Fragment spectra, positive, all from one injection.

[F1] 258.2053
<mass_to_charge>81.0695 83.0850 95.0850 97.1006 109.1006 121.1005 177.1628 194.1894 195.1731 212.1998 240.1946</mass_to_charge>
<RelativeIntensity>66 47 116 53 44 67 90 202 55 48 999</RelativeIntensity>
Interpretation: Likely formula C14H27NO3 ([M+H]+, ion C14H28NO3+). Likely class: Fatty Acyls. tR 7.6 min.
Peak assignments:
- m/z 240.1946 C14H26NO2+ loss of H2O
- m/z 212.1998 C13H26NO+ loss of CH2O2
- m/z 195.1731 C13H23O+ loss of CH5NO2
- m/z 194.1894 C13H24N+ loss of CH2O2 + H2O
- m/z 177.1628 C13H21+ loss of CH7NO3
- m/z 121.1005 C9H13+ loss of C5H15NO3
- m/z 109.1006 C8H13+ loss of C6H15NO3
- m/z 97.1006 C7H13+ loss of C7H15NO3
- m/z 95.0850 C7H11+ loss of C7H17NO3
- m/z 83.0850 C6H11+ loss of C8H17NO3
- m/z 81.0695 C6H9+ loss of C8H19NO3
Candidates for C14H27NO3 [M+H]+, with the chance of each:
- 0.12 14-amino-14-oxotetradecanoic acid, NC(=O)CCCCCCCCCCCCC(=O)O (in silico)
- 0.06 14-amino-7-oxotetradecanoic acid, NCCCCCCCC(=O)CCCCCC(=O)O
- 0.82 not listed

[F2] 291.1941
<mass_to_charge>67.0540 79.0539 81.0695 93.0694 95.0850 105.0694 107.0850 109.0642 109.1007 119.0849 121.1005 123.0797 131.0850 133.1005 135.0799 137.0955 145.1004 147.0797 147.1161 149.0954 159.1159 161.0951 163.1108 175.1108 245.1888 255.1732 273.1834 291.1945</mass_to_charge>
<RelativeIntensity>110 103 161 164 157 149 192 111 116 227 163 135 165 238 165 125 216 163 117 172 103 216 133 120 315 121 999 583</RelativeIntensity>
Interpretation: Composition C18H27O3+; not identified further. tR 7.5 min.
Peak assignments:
- m/z 291.1945 C18H27O3+ (precursor)
- m/z 273.1834 C18H25O2+ loss of H2O
- m/z 255.1732 C18H23O+ loss of 2 H2O
- m/z 245.1888 C17H25O+ loss of CH2O2
- m/z 175.1108 C12H15O+ loss of C6H12O2
- m/z 163.1108 C11H15O+ loss of C7H12O2
- m/z 161.0951 C11H13O+ loss of C7H14O2
- m/z 159.1159 C12H15+ loss of C6H12O3
- m/z 149.0954 C10H13O+ loss of C8H14O2
- m/z 147.1161 C11H15+ loss of C7H12O3
- m/z 147.0797 C10H11O+ loss of C8H16O2
- m/z 145.1004 C11H13+ loss of C7H14O3
- m/z 137.0955 C9H13O+ loss of C9H14O2
- m/z 135.0799 C9H11O+ loss of C9H16O2
- m/z 133.1005 C10H13+ loss of C8H14O3
- m/z 131.0850 C10H11+ loss of C8H16O3
- m/z 123.0797 C8H11O+ loss of C10H16O2
- m/z 121.1005 C9H13+ loss of C9H14O3
- m/z 119.0849 C9H11+ loss of C9H16O3
- m/z 109.1007 C8H13+ loss of C10H14O3
- m/z 109.0642 C7H9O+ loss of C11H18O2
- m/z 107.0850 C8H11+ loss of C10H16O3
- m/z 105.0694 C8H9+ loss of C10H18O3
- m/z 95.0850 C7H11+ loss of C11H16O3
- m/z 93.0694 C7H9+ loss of C11H18O3
- m/z 81.0695 C6H9+
- m/z 79.0539 C6H7+
- m/z 67.0540 C5H7+

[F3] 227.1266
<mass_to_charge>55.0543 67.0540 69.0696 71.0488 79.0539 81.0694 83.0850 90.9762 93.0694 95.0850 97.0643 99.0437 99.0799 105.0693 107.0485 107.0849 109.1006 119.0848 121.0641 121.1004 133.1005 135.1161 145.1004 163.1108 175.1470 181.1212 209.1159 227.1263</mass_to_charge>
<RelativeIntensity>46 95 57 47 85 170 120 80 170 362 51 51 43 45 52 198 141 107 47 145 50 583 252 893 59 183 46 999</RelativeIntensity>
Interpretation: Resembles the [M+H]+ spectrum of Dodecanedioic acid (O=C(O)CCCCCCCCCCC(=O)O, m/z 231.1591); the precursor differs by -H4. 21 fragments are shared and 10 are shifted. Formula C12H18O4, [M+H]+. The formula is firmer than the structure. tR 7.8 min.
Peak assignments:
- m/z 227.1263 C12H19O4+ (precursor)
- m/z 209.1159 C12H17O3+ loss of H2O
- m/z 181.1212 C11H17O2+ loss of CH2O2
- m/z 163.1108 C11H15O+ loss of CH2O2 + H2O
- m/z 145.1004 C11H13+ loss of CH6O4
- m/z 135.1161 C10H15+ loss of C2H4O4
- m/z 133.1005 C10H13+ loss of C2H6O4
- m/z 121.1004 C9H13+ loss of C3H6O4
- m/z 121.0641 C8H9O+ loss of C4H10O3
- m/z 119.0848 C9H11+ loss of C3H8O4
- m/z 109.1006 C8H13+ loss of C4H6O4
- m/z 107.0849 C8H11+ loss of C4H8O4
- m/z 107.0485 C7H7O+ loss of C5H12O3
- m/z 105.0693 C8H9+ loss of C4H10O4
- m/z 99.0799 C6H11O+ loss of C6H8O3
- m/z 97.0643 C6H9O+ loss of C6H10O3
- m/z 95.0850 C7H11+ loss of C5H8O4
- m/z 93.0694 C7H9+ loss of C5H10O4
- m/z 83.0850 C6H11+ loss of C6H8O4
- m/z 81.0694 C6H9+ loss of C6H10O4
- m/z 79.0539 C6H7+ loss of C6H12O4
- m/z 71.0488 C4H7O+ loss of C8H12O3
- m/z 69.0696 C5H9+ loss of C7H10O4
- m/z 67.0540 C5H7+ loss of C7H12O4
- m/z 55.0543 C4H7+ loss of C8H12O4

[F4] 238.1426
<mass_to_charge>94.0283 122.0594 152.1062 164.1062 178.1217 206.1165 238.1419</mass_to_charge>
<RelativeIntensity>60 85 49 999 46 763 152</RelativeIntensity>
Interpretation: Likely formula C13H19NO3 ([M+H]+, ion C13H20NO3+). tR 7.8 min.
Peak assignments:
- m/z 238.1419 C13H20NO3+ (precursor)
- m/z 206.1165 C12H16NO2+ loss of CH4O
- m/z 178.1217 C11H16NO+ loss of C2H4O2
- m/z 164.1062 C10H14NO+ loss of C3H6O2
- m/z 152.1062 C9H14NO+ loss of C4H6O2
- m/z 122.0594 C7H8NO+ loss of C6H12O2
- m/z 94.0283 C5H4NO+ loss of C8H16O2

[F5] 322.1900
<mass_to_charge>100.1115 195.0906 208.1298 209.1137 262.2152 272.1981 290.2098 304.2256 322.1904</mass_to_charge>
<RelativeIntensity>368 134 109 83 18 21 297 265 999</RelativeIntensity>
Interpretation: No confident match or formula. tR 7.4 min.

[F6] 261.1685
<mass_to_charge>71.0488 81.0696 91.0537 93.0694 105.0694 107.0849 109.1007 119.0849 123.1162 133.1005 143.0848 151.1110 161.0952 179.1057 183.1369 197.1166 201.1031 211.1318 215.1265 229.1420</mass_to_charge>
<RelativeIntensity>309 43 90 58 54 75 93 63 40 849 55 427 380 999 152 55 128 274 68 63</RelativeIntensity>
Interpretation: Likely formula C13H24O5 ([M+H]+, ion C13H25O5+). tR 7.4 min.
Peak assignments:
- m/z 229.1420 C12H21O4+ loss of CH4O
- m/z 215.1265 C11H19O4+ loss of C2H6O
- m/z 211.1318 C12H19O3+ loss of CH6O2
- m/z 197.1166 C11H17O3+ loss of C2H8O2
- m/z 183.1369 C11H19O2+ loss of C2H6O3
- m/z 179.1057 C11H15O2+ loss of C2H10O3
- m/z 161.0952 C11H13O+ loss of C2H12O4
- m/z 151.1110 C10H15O+ loss of C3H10O4
- m/z 143.0848 C11H11+ loss of C2H14O5
- m/z 133.1005 C10H13+ loss of C3H12O5
- m/z 123.1162 C9H15+ loss of C4H10O5
- m/z 119.0849 C9H11+ loss of C4H14O5
- m/z 109.1007 C8H13+ loss of C5H12O5
- m/z 107.0849 C8H11+ loss of C5H14O5
- m/z 105.0694 C8H9+ loss of C5H16O5
- m/z 93.0694 C7H9+ loss of C6H16O5
- m/z 91.0537 C7H7+ loss of C6H18O5
- m/z 81.0696 C6H9+ loss of C7H16O5
- m/z 71.0488 C4H7O+ loss of C9H18O4

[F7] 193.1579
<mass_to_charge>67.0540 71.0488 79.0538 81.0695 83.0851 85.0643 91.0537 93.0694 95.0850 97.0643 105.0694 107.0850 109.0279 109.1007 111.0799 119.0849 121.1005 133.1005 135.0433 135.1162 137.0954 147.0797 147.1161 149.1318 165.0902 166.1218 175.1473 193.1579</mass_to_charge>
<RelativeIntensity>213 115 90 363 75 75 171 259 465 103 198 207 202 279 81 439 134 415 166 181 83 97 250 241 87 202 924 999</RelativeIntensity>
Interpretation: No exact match. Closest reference: 12-Hydroxy lauric acid, O=C(O)CCCCCCCCCCCO ([M+H-2H2O]+ 181.1587), shifted by +12.0000 (+C). 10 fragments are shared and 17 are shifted. That gives C13H21O+. The scaffold is a hypothesis. tR 7.6 min.
Peak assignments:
- m/z 193.1579 C13H21O+ (precursor)
- m/z 175.1473 C13H19+ loss of H2O
- m/z 149.1318 C11H17+ loss of C2H4O
- m/z 147.1161 C11H15+ loss of C2H6O
- m/z 137.0954 C9H13O+ loss of C4H8
- m/z 135.1162 C10H15+ loss of C3H6O
- m/z 133.1005 C10H13+ loss of C3H8O
- m/z 121.1005 C9H13+ loss of C4H8O
- m/z 119.0849 C9H11+ loss of C4H10O
- m/z 111.0799 C7H11O+ loss of C6H10
- m/z 109.1007 C8H13+ loss of C5H8O
- m/z 107.0850 C8H11+ loss of C5H10O
- m/z 105.0694 C8H9+ loss of C5H12O
- m/z 97.0643 C6H9O+ loss of C7H12
- m/z 95.0850 C7H11+ loss of C6H10O
- m/z 93.0694 C7H9+ loss of C6H12O
- m/z 91.0537 C7H7+ loss of C6H14O
- m/z 85.0643 C5H9O+ loss of C8H12
- m/z 83.0851 C6H11+ loss of C7H10O
- m/z 81.0695 C6H9+ loss of C7H12O
- m/z 79.0538 C6H7+ loss of C7H14O
- m/z 71.0488 C4H7O+ loss of C9H14
- m/z 67.0540 C5H7+ loss of C8H14O

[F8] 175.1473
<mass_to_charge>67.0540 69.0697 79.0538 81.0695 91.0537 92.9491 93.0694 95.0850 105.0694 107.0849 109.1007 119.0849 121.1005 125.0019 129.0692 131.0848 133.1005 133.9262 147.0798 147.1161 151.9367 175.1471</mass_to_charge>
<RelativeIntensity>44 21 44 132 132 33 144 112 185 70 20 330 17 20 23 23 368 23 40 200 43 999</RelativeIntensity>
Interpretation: Composition C13H19+; not identified further. Possibly formed in the source. tR 7.7 min.
Peak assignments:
- m/z 175.1471 C13H19+ (precursor)
- m/z 147.1161 C11H15+ loss of C2H4
- m/z 133.1005 C10H13+ loss of C3H6
- m/z 131.0848 C10H11+ loss of C3H8
- m/z 121.1005 C9H13+ loss of C4H6
- m/z 119.0849 C9H11+ loss of C4H8
- m/z 109.1007 C8H13+ loss of C5H6
- m/z 107.0849 C8H11+ loss of C5H8
- m/z 105.0694 C8H9+ loss of C5H10
- m/z 95.0850 C7H11+ loss of C6H8
- m/z 93.0694 C7H9+ loss of C6H10
- m/z 91.0537 C7H7+ loss of C6H12
- m/z 81.0695 C6H9+ loss of C7H10
- m/z 79.0538 C6H7+ loss of C7H12
- m/z 69.0697 C5H9+ loss of C8H10
- m/z 67.0540 C5H7+ loss of C8H12

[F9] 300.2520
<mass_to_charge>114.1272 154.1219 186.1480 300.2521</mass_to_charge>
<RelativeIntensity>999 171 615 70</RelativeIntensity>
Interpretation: Ion formula probably C17H34NO3+. tR 7.4 min.
Peak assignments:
- m/z 300.2521 C17H34NO3+ (precursor)
- m/z 186.1480 C10H20NO2+ loss of C7H14O
- m/z 154.1219 C9H16NO+ loss of C8H18O2
- m/z 114.1272 C7H16N+ loss of C10H18O3

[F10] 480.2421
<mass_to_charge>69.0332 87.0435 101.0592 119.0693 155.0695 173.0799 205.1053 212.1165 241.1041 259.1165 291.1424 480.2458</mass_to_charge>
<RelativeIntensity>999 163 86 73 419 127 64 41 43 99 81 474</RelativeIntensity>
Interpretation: Likely formula C21H34O11 ([M+NH4]+, ion C21H38NO11+). Likely class: Carboxylic acids and derivatives. tR 7.9 min.
Peak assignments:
- m/z 480.2458 C21H38NO11+ (precursor)
- m/z 291.1424 C13H23O7+ loss of C8H15NO4
- m/z 259.1165 C12H19O6+
- m/z 205.1053 C9H17O5+
- m/z 173.0799 C8H13O4+
- m/z 155.0695 C8H11O3+
- m/z 119.0693 C5H11O3+
- m/z 101.0592 C5H9O2+
- m/z 87.0435 C4H7O2+
- m/z 69.0332 C4H5O+
Candidates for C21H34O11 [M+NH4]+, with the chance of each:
- 0.20 COC(=O)CC(C)OC(=O)CC(C)OC(=O)CC(C)OC(=O)CC(C)OC(=O)CC(C)O (in silico)
- 0.80 not listed

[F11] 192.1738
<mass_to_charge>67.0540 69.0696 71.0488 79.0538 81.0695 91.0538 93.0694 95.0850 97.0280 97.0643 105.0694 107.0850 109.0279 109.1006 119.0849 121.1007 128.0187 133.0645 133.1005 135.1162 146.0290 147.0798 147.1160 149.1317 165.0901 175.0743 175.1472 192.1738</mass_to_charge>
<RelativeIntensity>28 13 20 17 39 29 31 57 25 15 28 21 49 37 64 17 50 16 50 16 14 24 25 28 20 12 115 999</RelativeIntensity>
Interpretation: Composition C13H22N+; not identified further. tR 7.7 min.
Peak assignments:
- m/z 192.1738 C13H22N+ (precursor)
- m/z 175.1472 C13H19+ loss of NH3
- m/z 149.1317 C11H17+ loss of C2H5N
- m/z 147.1160 C11H15+ loss of C2H7N
- m/z 135.1162 C10H15+ loss of C3H7N
- m/z 133.1005 C10H13+ loss of C3H9N
- m/z 121.1007 C9H13+ loss of C4H9N
- m/z 119.0849 C9H11+ loss of C4H11N
- m/z 109.1006 C8H13+ loss of C5H9N
- m/z 107.0850 C8H11+ loss of C5H11N
- m/z 105.0694 C8H9+ loss of C5H13N
- m/z 95.0850 C7H11+ loss of C6H11N
- m/z 93.0694 C7H9+ loss of C6H13N
- m/z 91.0538 C7H7+ loss of C6H15N
- m/z 81.0695 C6H9+ loss of C7H13N
- m/z 79.0538 C6H7+ loss of C7H15N
- m/z 69.0696 C5H9+ loss of C8H13N
- m/z 67.0540 C5H7+ loss of C8H15N

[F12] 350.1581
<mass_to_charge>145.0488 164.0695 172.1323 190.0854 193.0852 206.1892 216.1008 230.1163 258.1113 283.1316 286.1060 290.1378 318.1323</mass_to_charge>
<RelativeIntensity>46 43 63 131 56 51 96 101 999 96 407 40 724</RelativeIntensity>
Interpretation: Likely formula C18H23NO6 ([M+H]+, ion C18H24NO6+). tR 7.6 min.
Peak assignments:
- m/z 318.1323 C17H20NO5+ loss of CH4O
- m/z 290.1378 C16H20NO4+ loss of C2H4O2
- m/z 286.1060 C16H16NO4+ loss of C2H8O2
- m/z 258.1113 C15H16NO3+ loss of C3H8O3
- m/z 230.1163 C14H16NO2+ loss of C4H8O4
- m/z 216.1008 C13H14NO2+ loss of C5H10O4
- m/z 193.0852 C11H13O3+ loss of C7H11NO3
- m/z 190.0854 C11H12NO2+ loss of C7H12O4
- m/z 172.1323 C9H18NO2+ loss of C9H6O4
- m/z 164.0695 C9H10NO2+ loss of C9H14O4
- m/z 145.0488 C6H9O4+

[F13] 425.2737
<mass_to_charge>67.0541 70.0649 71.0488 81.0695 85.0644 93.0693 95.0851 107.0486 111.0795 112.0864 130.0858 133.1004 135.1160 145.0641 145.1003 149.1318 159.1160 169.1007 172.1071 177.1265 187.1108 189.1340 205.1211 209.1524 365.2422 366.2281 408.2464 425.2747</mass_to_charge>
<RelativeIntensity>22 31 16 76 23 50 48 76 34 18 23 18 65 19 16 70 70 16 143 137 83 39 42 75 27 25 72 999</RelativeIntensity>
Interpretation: Composition C21H37N4O5+; not identified further. tR 7.4 min.
Peak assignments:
- m/z 425.2747 C21H37N4O5+ (precursor)
- m/z 408.2464 C21H34N3O5+ loss of NH3
- m/z 365.2422 C20H33N2O4+ loss of CH4N2O
- m/z 209.1524 C13H21O2+
- m/z 205.1211 C13H17O2+
- m/z 189.1340 C7H17N4O2+
- m/z 187.1108 C13H15O+
- m/z 177.1265 C12H17O+
- m/z 172.1071 C7H14N3O2+
- m/z 169.1007 C13H13+
- m/z 159.1160 C12H15+
- m/z 149.1318 C11H17+
- m/z 145.1003 C11H13+
- m/z 145.0641 C10H9O+
- m/z 135.1160 C10H15+
- m/z 133.1004 C10H13+
- m/z 130.0858 C6H12NO2+
- m/z 112.0864 C5H10N3+
- m/z 111.0795 C7H11O+
- m/z 107.0486 C7H7O+
- m/z 95.0851 C7H11+
- m/z 93.0693 C7H9+
- m/z 85.0644 C5H9O+
- m/z 81.0695 C6H9+
- m/z 71.0488 C4H7O+
- m/z 70.0649 C4H8N+
- m/z 67.0541 C5H7+

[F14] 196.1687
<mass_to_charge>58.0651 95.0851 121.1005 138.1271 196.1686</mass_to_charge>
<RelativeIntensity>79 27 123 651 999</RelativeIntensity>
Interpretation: Composition C12H22NO+; not identified further. tR 7.8 min.
Peak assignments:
- m/z 196.1686 C12H22NO+ (precursor)
- m/z 138.1271 C9H16N+ loss of C3H6O
- m/z 121.1005 C9H13+ loss of C3H9NO
- m/z 95.0851 C7H11+ loss of C5H11NO
- m/z 58.0651 C3H8N+ loss of C9H14O

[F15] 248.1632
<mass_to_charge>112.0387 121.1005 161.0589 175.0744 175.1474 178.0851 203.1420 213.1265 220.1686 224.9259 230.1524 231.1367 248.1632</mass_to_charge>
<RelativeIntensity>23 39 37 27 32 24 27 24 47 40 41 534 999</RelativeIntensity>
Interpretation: Composition C15H22NO2+; not identified further. tR 7.8 min.
Peak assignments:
- m/z 248.1632 C15H22NO2+ (precursor)
- m/z 231.1367 C15H19O2+ loss of NH3
- m/z 230.1524 C15H20NO+ loss of H2O
- m/z 220.1686 C14H22NO+ loss of CO
- m/z 213.1265 C15H17O+ loss of H2O + NH3
- m/z 203.1420 C14H19O+ loss of CH3NO
- m/z 178.0851 C10H12NO2+ loss of C5H10
- m/z 175.1474 C13H19+ loss of C2H3NO2
- m/z 175.0744 C11H11O2+ loss of C4H11N
- m/z 161.0589 C10H9O2+ loss of C5H13N
- m/z 121.1005 C9H13+ loss of C6H9NO2
- m/z 112.0387 C5H6NO2+ loss of C10H16

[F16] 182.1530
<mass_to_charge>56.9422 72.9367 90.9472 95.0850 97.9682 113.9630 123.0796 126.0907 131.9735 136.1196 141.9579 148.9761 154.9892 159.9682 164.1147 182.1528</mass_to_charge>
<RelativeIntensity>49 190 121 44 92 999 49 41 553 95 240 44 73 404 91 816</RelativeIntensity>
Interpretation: No annotation. tR 7.3 min.

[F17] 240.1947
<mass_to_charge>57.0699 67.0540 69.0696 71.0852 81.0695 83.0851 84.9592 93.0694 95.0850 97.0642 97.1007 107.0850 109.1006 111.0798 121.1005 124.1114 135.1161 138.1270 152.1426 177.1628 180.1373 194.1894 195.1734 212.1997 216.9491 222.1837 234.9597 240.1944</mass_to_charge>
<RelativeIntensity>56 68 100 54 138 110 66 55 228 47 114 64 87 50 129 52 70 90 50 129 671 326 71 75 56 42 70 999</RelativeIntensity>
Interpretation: Composition C14H26NO2+; not identified further. tR 7.6 min.
Peak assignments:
- m/z 240.1944 C14H26NO2+ (precursor)
- m/z 222.1837 C14H24NO+ loss of H2O
- m/z 212.1997 C13H26NO+ loss of CO
- m/z 195.1734 C13H23O+ loss of CH3NO
- m/z 194.1894 C13H24N+ loss of CH2O2
- m/z 180.1373 C11H18NO+ loss of C3H8O
- m/z 177.1628 C13H21+ loss of CH5NO2
- m/z 152.1426 C10H18N+ loss of C4H8O2
- m/z 138.1270 C9H16N+ loss of C5H10O2
- m/z 135.1161 C10H15+ loss of C4H11NO2
- m/z 124.1114 C8H14N+ loss of C6H12O2
- m/z 121.1005 C9H13+ loss of C5H13NO2
- m/z 111.0798 C7H11O+ loss of C7H15NO
- m/z 109.1006 C8H13+ loss of C6H13NO2
- m/z 107.0850 C8H11+ loss of C6H15NO2
- m/z 97.1007 C7H13+ loss of C7H13NO2
- m/z 97.0642 C6H9O+ loss of C8H17NO
- m/z 95.0850 C7H11+ loss of C7H15NO2
- m/z 93.0694 C7H9+ loss of C7H17NO2
- m/z 83.0851 C6H11+ loss of C8H15NO2
- m/z 81.0695 C6H9+ loss of C8H17NO2
- m/z 71.0852 C5H11+ loss of C9H15NO2
- m/z 69.0696 C5H9+ loss of C9H17NO2
- m/z 67.0540 C5H7+ loss of C9H19NO2
- m/z 57.0699 C4H9+ loss of C10H17NO2

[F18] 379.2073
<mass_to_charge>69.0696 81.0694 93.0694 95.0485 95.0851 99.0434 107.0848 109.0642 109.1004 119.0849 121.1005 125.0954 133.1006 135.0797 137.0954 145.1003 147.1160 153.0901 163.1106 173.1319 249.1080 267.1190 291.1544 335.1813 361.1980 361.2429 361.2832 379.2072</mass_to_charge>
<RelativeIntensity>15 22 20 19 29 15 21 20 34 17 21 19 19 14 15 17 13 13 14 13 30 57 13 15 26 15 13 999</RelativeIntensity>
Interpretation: Likely formula C19H32O6 ([M+Na]+, ion C19H32NaO6+). tR 7.3 min.
Peak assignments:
- m/z 379.2072 C19H32NaO6+ (precursor)
- m/z 335.1813 C17H28NaO5+ loss of C2H4O
- m/z 291.1544 C15H24NaO4+ loss of C4H8O2
- m/z 267.1190 C12H20NaO5+ loss of C7H12O
- m/z 249.1080 C12H18NaO4+ loss of C7H14O2
- m/z 173.1319 C13H17+
- m/z 163.1106 C11H15O+
- m/z 153.0901 C9H13O2+
- m/z 147.1160 C11H15+
- m/z 145.1003 C11H13+
- m/z 137.0954 C9H13O+
- m/z 135.0797 C9H11O+
- m/z 133.1006 C10H13+
- m/z 125.0954 C8H13O+
- m/z 121.1005 C9H13+
- m/z 119.0849 C9H11+
- m/z 109.1004 C8H13+
- m/z 109.0642 C7H9O+
- m/z 107.0848 C8H11+
- m/z 99.0434 C5H7O2+
- m/z 95.0851 C7H11+
- m/z 95.0485 C6H7O+
- m/z 93.0694 C7H9+
- m/z 81.0694 C6H9+
- m/z 69.0696 C5H9+

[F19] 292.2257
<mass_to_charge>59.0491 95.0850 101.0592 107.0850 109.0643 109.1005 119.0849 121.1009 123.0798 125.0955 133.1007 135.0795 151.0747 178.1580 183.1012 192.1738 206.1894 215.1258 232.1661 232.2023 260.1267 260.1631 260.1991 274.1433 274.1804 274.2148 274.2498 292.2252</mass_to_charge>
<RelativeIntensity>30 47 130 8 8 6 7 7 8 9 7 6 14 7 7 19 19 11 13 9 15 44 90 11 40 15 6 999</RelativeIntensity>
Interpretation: Composition C18H30NO2+; not identified further. tR 7.4 min.
Peak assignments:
- m/z 292.2252 C18H30NO2+ (precursor)
- m/z 274.2148 C18H28NO+ loss of H2O
- m/z 260.1991 C17H26NO+ loss of CH4O
- m/z 206.1894 C14H24N+ loss of C4H6O2
- m/z 192.1738 C13H22N+ loss of C5H8O2
- m/z 178.1580 C12H20N+ loss of C6H10O2
- m/z 151.0747 C9H11O2+ loss of C9H19N
- m/z 135.0795 C9H11O+ loss of C9H19NO
- m/z 133.1007 C10H13+ loss of C8H17NO2
- m/z 125.0955 C8H13O+ loss of C10H17NO
- m/z 123.0798 C8H11O+ loss of C10H19NO
- m/z 121.1009 C9H13+ loss of C9H17NO2
- m/z 119.0849 C9H11+ loss of C9H19NO2
- m/z 109.1005 C8H13+ loss of C10H17NO2
- m/z 109.0643 C7H9O+ loss of C11H21NO
- m/z 107.0850 C8H11+ loss of C10H19NO2
- m/z 101.0592 C5H9O2+ loss of C13H21N
- m/z 95.0850 C7H11+ loss of C11H19NO2
- m/z 59.0491 C3H7O+

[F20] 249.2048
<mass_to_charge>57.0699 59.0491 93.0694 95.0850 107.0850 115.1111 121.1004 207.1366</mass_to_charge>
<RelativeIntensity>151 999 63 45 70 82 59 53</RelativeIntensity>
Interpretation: Likely formula C13H28O4 ([M+H]+, ion C13H29O4+). Likely class: Organooxygen compounds. tR 7.7 min.
Peak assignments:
- m/z 121.1004 C9H13+ loss of C4H16O4
- m/z 115.1111 C7H15O+ loss of C6H14O3
- m/z 107.0850 C8H11+ loss of C5H18O4
- m/z 95.0850 C7H11+ loss of C6H18O4
- m/z 93.0694 C7H9+ loss of C6H20O4
- m/z 59.0491 C3H7O+ loss of C10H22O3
- m/z 57.0699 C4H9+ loss of C9H20O4
Candidates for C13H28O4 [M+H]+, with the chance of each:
- 0.06 2-[2-(2-butoxypropoxy)propoxy]propan-1-ol, CCCCOC(C)COC(C)COC(C)CO
- 0.06 3-[3-(3-butoxypropoxy)propoxy]propan-1-ol, CCCCOCCCOCCCOCCCO
- 0.88 not listed

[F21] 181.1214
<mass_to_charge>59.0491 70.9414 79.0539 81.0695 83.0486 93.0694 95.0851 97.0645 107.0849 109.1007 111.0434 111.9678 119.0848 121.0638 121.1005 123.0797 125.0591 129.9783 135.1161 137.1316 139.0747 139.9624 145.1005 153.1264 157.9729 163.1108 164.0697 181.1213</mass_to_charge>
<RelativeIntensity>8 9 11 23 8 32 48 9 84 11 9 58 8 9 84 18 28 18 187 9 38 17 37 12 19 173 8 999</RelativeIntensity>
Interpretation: Level 2: Dihydroactinidiolide | C11H16O2 | [M+H]+ | CC1(C)CCCC2(C)OC(=O)C=C12. Belongs to Benzofurans. tR 7.5 min.
Peak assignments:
- m/z 181.1213 C11H17O2+ (precursor)
- m/z 163.1108 C11H15O+ loss of H2O
- m/z 153.1264 C10H17O+ loss of CO
- m/z 145.1005 C11H13+ loss of 2 H2O
- m/z 139.0747 C8H11O2+ loss of C3H6
- m/z 137.1316 C10H17+ loss of CO2
- m/z 135.1161 C10H15+ loss of CH2O2
- m/z 125.0591 C7H9O2+ loss of C4H8
- m/z 123.0797 C8H11O+ loss of C3H6O
- m/z 121.1005 C9H13+ loss of C2H4O2
- m/z 121.0638 C8H9O+ loss of C3H8O
- m/z 119.0848 C9H11+ loss of C2H6O2
- m/z 111.0434 C6H7O2+ loss of C5H10
- m/z 109.1007 C8H13+ loss of C3H4O2
- m/z 107.0849 C8H11+ loss of C3H6O2
- m/z 97.0645 C6H9O+ loss of C5H8O
- m/z 95.0851 C7H11+ loss of C4H6O2
- m/z 93.0694 C7H9+ loss of C4H8O2
- m/z 81.0695 C6H9+ loss of C5H8O2
- m/z 79.0539 C6H7+ loss of C5H10O2
- m/z 59.0491 C3H7O+ loss of C8H10O

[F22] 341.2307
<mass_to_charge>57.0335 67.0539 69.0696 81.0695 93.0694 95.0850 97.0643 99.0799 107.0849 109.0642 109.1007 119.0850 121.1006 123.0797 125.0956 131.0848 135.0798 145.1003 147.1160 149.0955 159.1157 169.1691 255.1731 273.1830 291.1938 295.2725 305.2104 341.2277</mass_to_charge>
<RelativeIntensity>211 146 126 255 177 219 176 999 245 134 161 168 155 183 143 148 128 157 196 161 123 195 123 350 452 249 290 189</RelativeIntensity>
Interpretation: Composition C19H33O5+; not identified further. tR 7.6 min.
Peak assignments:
- m/z 341.2277 C19H33O5+ (precursor)
- m/z 305.2104 C19H29O3+ loss of 2 H2O
- m/z 291.1938 C18H27O3+ loss of CH6O2
- m/z 273.1830 C18H25O2+ loss of CH8O3
- m/z 255.1731 C18H23O+ loss of CH10O4
- m/z 159.1157 C12H15+ loss of C7H18O5
- m/z 149.0955 C10H13O+ loss of C9H20O4
- m/z 147.1160 C11H15+ loss of C8H18O5
- m/z 145.1003 C11H13+ loss of C8H20O5
- m/z 135.0798 C9H11O+
- m/z 131.0848 C10H11+
- m/z 125.0956 C8H13O+
- m/z 123.0797 C8H11O+
- m/z 121.1006 C9H13+
- m/z 119.0850 C9H11+
- m/z 109.1007 C8H13+
- m/z 109.0642 C7H9O+
- m/z 107.0849 C8H11+
- m/z 99.0799 C6H11O+
- m/z 97.0643 C6H9O+
- m/z 95.0850 C7H11+
- m/z 93.0694 C7H9+
- m/z 81.0695 C6H9+
- m/z 69.0696 C5H9+
- m/z 67.0539 C5H7+
- m/z 57.0335 C3H5O+

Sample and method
Listed for the study as a whole: environmental samples, Synechococcus
MS platform: Q Exactive Plus
Preparation in this study: Solid-phase extraction (PPL) of marine DOM; reversed-phase LC-MS/MS, positive mode, Q Exactive Plus.
Sample metadata: material: algal extract; method: positive mode MS2, Q Exactive Plus
Title: DOM Inter-Laboratory-LCMS-2021-Lab030
Accession: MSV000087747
